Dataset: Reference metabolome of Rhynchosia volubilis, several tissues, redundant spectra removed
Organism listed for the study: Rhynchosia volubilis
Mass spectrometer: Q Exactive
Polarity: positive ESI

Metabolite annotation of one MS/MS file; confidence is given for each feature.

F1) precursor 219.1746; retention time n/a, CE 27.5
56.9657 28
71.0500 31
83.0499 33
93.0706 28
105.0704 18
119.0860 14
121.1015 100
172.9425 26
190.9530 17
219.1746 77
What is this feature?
Ion formula C15H23O+; adduct and structure open. Estimated probability 1.00.
Assigned peaks: 219.1746 = C15H23O+ (precursor); 121.1015 = C9H13+; 119.0860 = C9H11+; 105.0704 = C8H9+; 93.0706 = C7H9+; 83.0499 = C5H7O+; 71.0500 = C4H7O+
Candidates for C15H22O [M+H]+, with the chance of each: Turmerone, CC(C)=CC(=O)CC(C)C1=CCC(C)=CC1 (32%); C=C1C2CCC(C2)C1(C)CC(=O)C=C(C)C (3%); other (65%)

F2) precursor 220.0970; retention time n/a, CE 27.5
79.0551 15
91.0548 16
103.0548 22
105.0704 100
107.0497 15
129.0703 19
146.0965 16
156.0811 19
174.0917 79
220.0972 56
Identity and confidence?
Ion formula C12H14NO3+; adduct and structure open. Likely class: Carboxylic acids and derivatives. Estimated probability 0.99.
Assigned peaks: 220.0972 = C12H14NO3+ (precursor); 174.0917 = C11H12NO+; 156.0811 = C11H10N+; 146.0965 = C10H12N+; 129.0703 = C10H9+; 107.0497 = C7H7O+; 105.0704 = C8H9+; 103.0548 = C8H7+; 91.0548 = C7H7+; 79.0551 = C6H7+

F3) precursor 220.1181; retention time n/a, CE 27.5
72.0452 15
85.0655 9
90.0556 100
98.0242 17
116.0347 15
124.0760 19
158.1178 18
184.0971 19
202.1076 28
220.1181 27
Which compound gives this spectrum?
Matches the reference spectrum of pantothenic acid. Formula C9H17NO5, ion [M+H]+, structure CC(C)(CO)C(O)C(=O)NCCC(=O)O. Compound class: Organooxygen compounds.
Assigned peaks: 220.1181 = C9H18NO5+ (precursor); 202.1076 = C9H16NO4+; 184.0971 = C9H14NO3+; 124.0760 = C7H10NO+; 116.0347 = C4H6NO3+ (piece *C(=O)NCCC(=O)O); 98.0242 = C4H4NO2+; 90.0556 = C3H8NO2+; 85.0655 = C5H9O+; 72.0452 = C3H6NO+

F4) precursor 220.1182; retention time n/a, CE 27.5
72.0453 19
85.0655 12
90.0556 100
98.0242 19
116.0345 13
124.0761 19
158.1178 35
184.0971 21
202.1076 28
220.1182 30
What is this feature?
C9H17NO5, seen as [M+H]+. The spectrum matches pantothenic acid, CC(C)(CO)C(O)C(=O)NCCC(=O)O (MSI level 2). Regioisomers cannot be ruled out by MS2. Class: Organic oxygen compounds / Organooxygen compounds.
Assigned peaks: 220.1182 = C9H18NO5+ (precursor); 202.1076 = C9H16NO4+; 184.0971 = C9H14NO3+; 124.0761 = C7H10NO+; 116.0345 = C4H6NO3+ (piece *C(=O)NCCC(=O)O); 98.0242 = C4H4NO2+; 90.0556 = C3H8NO2+; 85.0655 = C5H9O+; 72.0453 = C3H6NO+

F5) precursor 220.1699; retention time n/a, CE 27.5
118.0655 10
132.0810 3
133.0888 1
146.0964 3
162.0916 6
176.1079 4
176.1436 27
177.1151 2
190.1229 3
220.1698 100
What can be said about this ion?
C14H22NO+; most likely C14H21NO as [M+H]+. No structure assigned. Estimated probability 0.98.
Assigned peaks: 220.1698 = C14H22NO+ (precursor); 190.1229 = C12H16NO+; 176.1436 = C12H18N+; 176.1079 = C11H14NO+; 162.0916 = C10H12NO+; 146.0964 = C10H12N+; 132.0810 = C9H10N+; 118.0655 = C8H8N+
Candidates for C14H21NO [M+H]+, with the chance of each: 4-(4-butylphenyl)morpholine, CCCCc1ccc(N2CCOCC2)cc1 (14%); 4-[4-(2-methylpropyl)phenyl]morpholine, CC(C)Cc1ccc(N2CCOCC2)cc1 (5%); 4-[3-(2-methylpropyl)phenyl]morpholine, CC(C)Cc1cccc(N2CCOCC2)c1 (4%); other (77%)

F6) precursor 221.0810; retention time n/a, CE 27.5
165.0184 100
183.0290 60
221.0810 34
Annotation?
Ion formula C12H13O4+; adduct and structure open. Estimated probability 0.94.
Assigned peaks: 221.0810 = C12H13O4+ (precursor); 165.0184 = C8H5O4+

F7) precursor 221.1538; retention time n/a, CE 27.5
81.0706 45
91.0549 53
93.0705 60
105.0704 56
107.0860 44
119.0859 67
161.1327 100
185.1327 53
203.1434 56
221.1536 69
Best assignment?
Ion formula C14H21O2+; adduct and structure open. Estimated probability 1.00.
Assigned peaks: 221.1536 = C14H21O2+ (precursor); 203.1434 = C14H19O+; 185.1327 = C14H17+; 161.1327 = C12H17+; 119.0859 = C9H11+; 107.0860 = C8H11+; 105.0704 = C8H9+; 93.0705 = C7H9+; 91.0549 = C7H7+; 81.0706 = C6H9+

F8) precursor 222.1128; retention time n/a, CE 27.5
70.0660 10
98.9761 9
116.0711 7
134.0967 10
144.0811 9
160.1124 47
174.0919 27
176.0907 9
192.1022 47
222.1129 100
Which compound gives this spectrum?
Ion formula C12H16NO3+; adduct and structure open. Estimated probability 0.99.
Assigned peaks: 222.1129 = C12H16NO3+ (precursor); 192.1022 = C11H14NO2+; 174.0919 = C11H12NO+; 160.1124 = C11H14N+; 144.0811 = C10H10N+; 134.0967 = C9H12N+; 116.0711 = C5H10NO2+; 70.0660 = C4H8N+

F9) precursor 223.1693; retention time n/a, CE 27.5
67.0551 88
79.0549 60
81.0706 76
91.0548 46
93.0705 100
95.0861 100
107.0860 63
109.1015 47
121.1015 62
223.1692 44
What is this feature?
Ion formula C14H23O2+; adduct and structure open. Estimated probability 1.00.
Assigned peaks: 223.1692 = C14H23O2+ (precursor); 121.1015 = C9H13+; 109.1015 = C8H13+; 107.0860 = C8H11+; 95.0861 = C7H11+; 93.0705 = C7H9+; 91.0548 = C7H7+; 81.0706 = C6H9+; 79.0549 = C6H7+; 67.0551 = C5H7+

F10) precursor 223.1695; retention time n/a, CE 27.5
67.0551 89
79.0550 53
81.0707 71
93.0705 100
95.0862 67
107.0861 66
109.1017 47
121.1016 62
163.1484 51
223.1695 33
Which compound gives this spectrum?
Ion formula C14H23O2+; adduct and structure open. Estimated probability 1.00.
Assigned peaks: 223.1695 = C14H23O2+ (precursor); 163.1484 = C12H19+; 121.1016 = C9H13+; 109.1017 = C8H13+; 107.0861 = C8H11+; 95.0862 = C7H11+; 93.0705 = C7H9+; 81.0707 = C6H9+; 79.0550 = C6H7+; 67.0551 = C5H7+

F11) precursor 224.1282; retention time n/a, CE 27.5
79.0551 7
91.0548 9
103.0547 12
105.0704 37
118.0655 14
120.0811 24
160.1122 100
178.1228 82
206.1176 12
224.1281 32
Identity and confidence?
Ion formula C12H18NO3+; adduct and structure open. Likely class: Carboxylic acids and derivatives. Estimated probability 1.00.
Assigned peaks: 224.1281 = C12H18NO3+ (precursor); 206.1176 = C12H16NO2+; 178.1228 = C11H16NO+; 160.1122 = C11H14N+; 120.0811 = C8H10N+; 118.0655 = C8H8N+; 105.0704 = C8H9+; 103.0547 = C8H7+; 91.0548 = C7H7+; 79.0551 = C6H7+

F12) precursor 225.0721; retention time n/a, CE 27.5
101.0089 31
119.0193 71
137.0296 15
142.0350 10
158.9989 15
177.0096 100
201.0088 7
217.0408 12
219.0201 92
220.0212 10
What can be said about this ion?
Unknown.

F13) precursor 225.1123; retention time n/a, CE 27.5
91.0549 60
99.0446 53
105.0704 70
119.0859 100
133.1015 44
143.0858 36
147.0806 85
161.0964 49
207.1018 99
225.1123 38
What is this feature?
C12H17O4+; most likely C12H16O4 as [M+H]+. No structure assigned. Estimated probability 0.85.
Assigned peaks: 225.1123 = C12H17O4+ (precursor); 207.1018 = C12H15O3+; 161.0964 = C11H13O+; 147.0806 = C10H11O+; 143.0858 = C11H11+; 133.1015 = C10H13+; 119.0859 = C9H11+; 105.0704 = C8H9+; 99.0446 = C5H7O2+; 91.0549 = C7H7+

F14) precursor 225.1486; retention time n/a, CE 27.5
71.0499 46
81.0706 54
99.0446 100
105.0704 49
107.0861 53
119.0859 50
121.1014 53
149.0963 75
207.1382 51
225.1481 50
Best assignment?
Ion formula C13H21O3+; adduct and structure open. Estimated probability 1.00.
Assigned peaks: 225.1481 = C13H21O3+ (precursor); 207.1382 = C13H19O2+; 149.0963 = C10H13O+; 121.1014 = C9H13+; 119.0859 = C9H11+; 107.0861 = C8H11+; 105.0704 = C8H9+; 99.0446 = C5H7O2+; 81.0706 = C6H9+; 71.0499 = C4H7O+

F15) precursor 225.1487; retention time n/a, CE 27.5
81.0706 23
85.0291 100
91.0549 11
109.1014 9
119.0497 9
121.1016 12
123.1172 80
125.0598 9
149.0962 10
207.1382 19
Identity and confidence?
C13H21O3+; most likely C13H20O3 as [M+H]+. No structure assigned. Estimated probability 0.91.
Assigned peaks: 207.1382 = C13H19O2+; 149.0962 = C10H13O+; 125.0598 = C7H9O2+; 123.1172 = C9H15+; 121.1016 = C9H13+; 119.0497 = C8H7O+; 109.1014 = C8H13+; 91.0549 = C7H7+; 85.0291 = C4H5O2+; 81.0706 = C6H9+

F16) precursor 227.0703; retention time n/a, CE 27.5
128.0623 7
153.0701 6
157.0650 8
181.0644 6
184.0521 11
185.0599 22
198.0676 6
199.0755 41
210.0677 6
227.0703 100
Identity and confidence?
Ion formula C14H11O3+; adduct and structure open. Estimated probability 1.00.
Assigned peaks: 227.0703 = C14H11O3+ (precursor); 210.0677 = C14H10O2+•; 199.0755 = C13H11O2+; 198.0676 = C13H10O2+•; 185.0599 = C12H9O2+; 184.0521 = C12H8O2+•; 181.0644 = C13H9O+; 157.0650 = C11H9O+; 153.0701 = C12H9+; 128.0623 = C10H8+•
Candidates for C14H10O3 [M+H]+, with the chance of each: CC1=COC2=CC(=O)C(=O)c3c(C)ccc1c32 (18%); CC1=C2OC=Cc3ccc(C)c(c32)C(=O)C1=O (3%); other (79%)

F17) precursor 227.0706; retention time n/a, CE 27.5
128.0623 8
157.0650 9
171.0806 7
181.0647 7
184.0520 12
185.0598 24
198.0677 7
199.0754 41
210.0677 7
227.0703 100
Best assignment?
Ion formula C14H11O3+; adduct and structure open. Estimated probability 1.00.
Assigned peaks: 227.0703 = C14H11O3+ (precursor); 210.0677 = C14H10O2+•; 199.0754 = C13H11O2+; 198.0677 = C13H10O2+•; 185.0598 = C12H9O2+; 184.0520 = C12H8O2+•; 181.0647 = C13H9O+; 171.0806 = C12H11O+; 157.0650 = C11H9O+; 128.0623 = C10H8+•
Candidates for C14H10O3 [M+H]+, with the chance of each: CC1=COC2=CC(=O)C(=O)c3c(C)ccc1c32 (18%); CC1=C2OC=Cc3ccc(C)c(c32)C(=O)C1=O (3%); other (79%)

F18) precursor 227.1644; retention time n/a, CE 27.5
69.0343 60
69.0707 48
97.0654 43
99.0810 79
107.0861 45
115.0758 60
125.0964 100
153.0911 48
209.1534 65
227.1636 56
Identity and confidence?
Ion formula C13H23O3+; adduct and structure open. Estimated probability 1.00.
Assigned peaks: 227.1636 = C13H23O3+ (precursor); 209.1534 = C13H21O2+; 153.0911 = C9H13O2+; 125.0964 = C8H13O+; 115.0758 = C6H11O2+; 107.0861 = C8H11+; 99.0810 = C6H11O+; 97.0654 = C6H9O+; 69.0707 = C5H9+; 69.0343 = C4H5O+

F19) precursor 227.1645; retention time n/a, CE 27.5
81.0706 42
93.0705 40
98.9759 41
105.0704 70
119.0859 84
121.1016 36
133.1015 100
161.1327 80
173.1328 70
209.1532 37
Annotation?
C13H23O3+; most likely C13H22O3 as [M+H]+. No structure assigned. Estimated probability 0.96.
Assigned peaks: 209.1532 = C13H21O2+; 173.1328 = C13H17+; 161.1327 = C12H17+; 133.1015 = C10H13+; 121.1016 = C9H13+; 119.0859 = C9H11+; 105.0704 = C8H9+; 93.0705 = C7H9+; 81.0706 = C6H9+

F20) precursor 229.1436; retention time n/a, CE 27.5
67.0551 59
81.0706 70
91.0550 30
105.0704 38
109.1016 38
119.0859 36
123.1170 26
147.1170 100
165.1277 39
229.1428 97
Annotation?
Lipid FA 12:2;O2 (C12H20O4, [M+H]+), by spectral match. Compound class: fatty acid.
Assigned peaks: 229.1428 = C12H21O4+ (precursor); 165.1277 = C11H17O+; 147.1170 = C11H15+; 123.1170 = C9H15+; 119.0859 = C9H11+; 109.1016 = C8H13+; 105.0704 = C8H9+; 91.0550 = C7H7+; 81.0706 = C6H9+; 67.0551 = C5H7+

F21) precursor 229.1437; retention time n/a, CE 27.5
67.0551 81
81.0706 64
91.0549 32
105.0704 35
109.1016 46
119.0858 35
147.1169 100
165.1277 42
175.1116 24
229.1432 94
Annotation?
FA 12:2;O2, C12H20O4, [M+H]+ (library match). Compound class: fatty acid.
Assigned peaks: 229.1432 = C12H21O4+ (precursor); 175.1116 = C12H15O+; 165.1277 = C11H17O+; 147.1169 = C11H15+; 119.0858 = C9H11+; 109.1016 = C8H13+; 105.0704 = C8H9+; 91.0549 = C7H7+; 81.0706 = C6H9+; 67.0551 = C5H7+

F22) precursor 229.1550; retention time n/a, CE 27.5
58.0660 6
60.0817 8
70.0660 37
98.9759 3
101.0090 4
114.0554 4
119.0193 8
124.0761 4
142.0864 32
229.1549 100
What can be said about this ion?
Ion formula C11H21N2O3+; adduct and structure open. Likely class: Carboxylic acids and derivatives. Estimated probability 1.00.
Assigned peaks: 229.1549 = C11H21N2O3+ (precursor); 142.0864 = C7H12NO2+; 124.0761 = C7H10NO+; 114.0554 = C5H8NO2+; 70.0660 = C4H8N+; 60.0817 = C3H10N+; 58.0660 = C3H8N+
Candidates for C11H20N2O3 [M]+, with the chance of each: Tmap, CC(C(=O)N1CCCC1C(=O)[O-])[N+](C)(C)C (30%); other (70%)

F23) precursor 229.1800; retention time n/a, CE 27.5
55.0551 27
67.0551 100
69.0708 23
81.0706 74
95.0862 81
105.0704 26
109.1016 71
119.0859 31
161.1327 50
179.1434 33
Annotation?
C13H25O3+; most likely C13H24O3 as [M+H]+. No structure assigned. Estimated probability 0.95.
Assigned peaks: 179.1434 = C12H19O+; 161.1327 = C12H17+; 119.0859 = C9H11+; 109.1016 = C8H13+; 105.0704 = C8H9+; 95.0862 = C7H11+; 81.0706 = C6H9+; 69.0708 = C5H9+; 67.0551 = C5H7+; 55.0551 = C4H7+

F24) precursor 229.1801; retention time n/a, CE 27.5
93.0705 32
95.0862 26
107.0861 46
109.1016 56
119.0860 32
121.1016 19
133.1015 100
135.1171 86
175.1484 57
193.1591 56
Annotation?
C13H25O3+; most likely C13H24O3 as [M+H]+. No structure assigned. Estimated probability 0.94.
Assigned peaks: 193.1591 = C13H21O+; 175.1484 = C13H19+; 135.1171 = C10H15+; 133.1015 = C10H13+; 121.1016 = C9H13+; 119.0860 = C9H11+; 109.1016 = C8H13+; 107.0861 = C8H11+; 95.0862 = C7H11+; 93.0705 = C7H9+

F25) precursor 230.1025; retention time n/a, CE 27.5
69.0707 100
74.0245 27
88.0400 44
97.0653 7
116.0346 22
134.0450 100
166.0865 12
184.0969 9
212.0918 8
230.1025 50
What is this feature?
C10H16NO5+; most likely C10H15NO5 as [M+H]+. No structure assigned. Likely class: Carboxylic acids and derivatives. Estimated probability 0.92.
Assigned peaks: 230.1025 = C10H16NO5+ (precursor); 212.0918 = C10H14NO4+; 184.0969 = C9H14NO3+; 166.0865 = C9H12NO2+; 134.0450 = C4H8NO4+; 116.0346 = C4H6NO3+; 97.0653 = C6H9O+; 88.0400 = C3H6NO2+; 74.0245 = C2H4NO2+; 69.0707 = C5H9+
Candidates for C10H15NO5 [M+H]+, with the chance of each: 2-(cyclopentanecarbonylamino)butanedioic acid, O=C(O)CC(NC(=O)C1CCCC1)C(=O)O (12%); CCCC=CC(=O)NC(CC(=O)O)C(=O)O (in silico) (11%); other (77%)

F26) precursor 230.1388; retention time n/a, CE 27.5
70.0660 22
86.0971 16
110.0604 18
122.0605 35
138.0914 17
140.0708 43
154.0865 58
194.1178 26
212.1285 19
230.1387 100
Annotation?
Ion formula C11H20NO4+; adduct and structure open. Estimated probability 0.99.
Assigned peaks: 230.1387 = C11H20NO4+ (precursor); 212.1285 = C11H18NO3+; 194.1178 = C11H16NO2+; 154.0865 = C8H12NO2+; 140.0708 = C7H10NO2+; 138.0914 = C8H12NO+; 122.0605 = C7H8NO+; 110.0604 = C6H8NO+; 86.0971 = C5H12N+; 70.0660 = C4H8N+

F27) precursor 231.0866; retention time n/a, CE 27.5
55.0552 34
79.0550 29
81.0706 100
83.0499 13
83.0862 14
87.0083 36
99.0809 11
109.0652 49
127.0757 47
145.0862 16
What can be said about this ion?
Ion formula C10H15O6+; adduct and structure open. Estimated probability 0.99.
Assigned peaks: 145.0862 = C7H13O3+; 127.0757 = C7H11O2+; 109.0652 = C7H9O+; 99.0809 = C6H11O+; 87.0083 = C3H3O3+; 83.0862 = C6H11+; 83.0499 = C5H7O+; 81.0706 = C6H9+; 79.0550 = C6H7+; 55.0552 = C4H7+

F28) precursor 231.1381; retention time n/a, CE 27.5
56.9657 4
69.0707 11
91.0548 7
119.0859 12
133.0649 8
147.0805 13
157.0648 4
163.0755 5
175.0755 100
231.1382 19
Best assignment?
C15H19O2+; most likely C15H18O2 as [M+H]+. No structure assigned. Estimated probability 0.75.
Assigned peaks: 231.1382 = C15H19O2+ (precursor); 175.0755 = C11H11O2+; 163.0755 = C10H11O2+; 157.0648 = C11H9O+; 147.0805 = C10H11O+; 133.0649 = C9H9O+; 119.0859 = C9H11+; 91.0548 = C7H7+; 69.0707 = C5H9+

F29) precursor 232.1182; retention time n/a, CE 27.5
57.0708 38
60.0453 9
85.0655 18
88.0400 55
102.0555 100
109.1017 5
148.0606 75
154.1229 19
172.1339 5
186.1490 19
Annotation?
C10H18NO5+; most likely C10H17NO5 as [M+H]+. No structure assigned. Likely class: Carboxylic acids and derivatives. Estimated probability 0.96.
Assigned peaks: 154.1229 = C9H16NO+; 148.0606 = C5H10NO4+; 109.1017 = C8H13+; 102.0555 = C4H8NO2+; 88.0400 = C3H6NO2+; 85.0655 = C5H9O+; 60.0453 = C2H6NO+; 57.0708 = C4H9+

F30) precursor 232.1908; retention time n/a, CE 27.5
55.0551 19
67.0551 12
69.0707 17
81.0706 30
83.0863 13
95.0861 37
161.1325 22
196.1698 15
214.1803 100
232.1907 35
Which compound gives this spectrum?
Ion formula C12H26NO3+; adduct and structure open. Estimated probability 0.97.
Assigned peaks: 232.1907 = C12H26NO3+ (precursor); 214.1803 = C12H24NO2+; 196.1698 = C12H22NO+; 161.1325 = C12H17+; 95.0861 = C7H11+; 83.0863 = C6H11+; 81.0706 = C6H9+; 69.0707 = C5H9+; 67.0551 = C5H7+; 55.0551 = C4H7+
